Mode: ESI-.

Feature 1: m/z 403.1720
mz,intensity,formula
87.009,6,C3H3O3-
116.072,10,C5H10NO2-
130.088,10,C6H12NO2-
202.079,12,
229.156,3,C11H21N2O3- (loss of C6H6O6)
261.160,7,C15H21N2O2- (loss of C2H6O7)
299.162,14,C14H23N2O5- (loss of C3H4O4)
323.162,78,C16H23N2O5- (loss of CH4O4)
385.162,15,C17H25N2O8- (loss of H2O)
403.172,100,C17H27N2O9- (precursor)
Annotation?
Ion C17H27N2O9-, likely [M-H]- of C17H28N2O9; structure open. Likely class: Carboxylic acids and derivatives. (p = 0.96).

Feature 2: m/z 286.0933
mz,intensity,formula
109.017,17,C5H3NO2-•
180.103,31,C10H14NO2- (loss of C2H2O5)
202.079,31,
224.093,100,C11H14NO4- (loss of CH2O3)
268.082,16,C12H14NO6- (loss of H2O)
286.093,12,C12H16NO7- (precursor)
What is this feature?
Ion C12H16NO7-, likely [M-H]- of C12H17NO7; structure open. (p = 0.96).

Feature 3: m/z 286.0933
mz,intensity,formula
94.030,11,C5H4NO- (loss of C7H12O6)
109.017,21,C5H3NO2-•
123.033,13,C6H5NO2-•
180.103,31,C10H14NO2- (loss of C2H2O5)
202.079,13,
224.093,100,C11H14NO4- (loss of CH2O3)
268.083,17,C12H14NO6- (loss of H2O)
286.093,9,C12H16NO7- (precursor)
Which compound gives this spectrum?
Ion C12H16NO7-, likely [M-H]- of C12H17NO7; structure open. Likely class: Carboxylic acids and derivatives. (p = 0.96).
Candidates for C12H17NO7 [M-H]-, with the chance of each: O=C(O)CCCCCN1C(=O)CC(O)(CC(=O)O)C1=O: 6%; CCC(C)C(NC(=O)C(=CC(=O)O)CC(=O)O)C(=O)O (in silico): 4%; none of these: 90%

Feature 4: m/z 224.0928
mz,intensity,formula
94.030,63,C5H4NO- (loss of C6H10O3)
109.017,100,C5H3NO2-•
123.033,86,C6H5NO2-•
180.103,92,C10H14NO2- (loss of CO2)
202.079,74,
224.093,86,C11H14NO4- (precursor)
Identity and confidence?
Composition C11H14NO4-; not identified further. (p = 1.00).

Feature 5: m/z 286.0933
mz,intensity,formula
109.017,16,C5H3NO2-•
180.103,28,C10H14NO2- (loss of C2H2O5)
202.079,27,
224.093,100,C11H14NO4- (loss of CH2O3)
268.082,17,C12H14NO6- (loss of H2O)
Which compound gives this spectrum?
Ion C12H16NO7-, likely [M-H]- of C12H17NO7; structure open. Likely class: Carboxylic acids and derivatives. (p = 0.96).
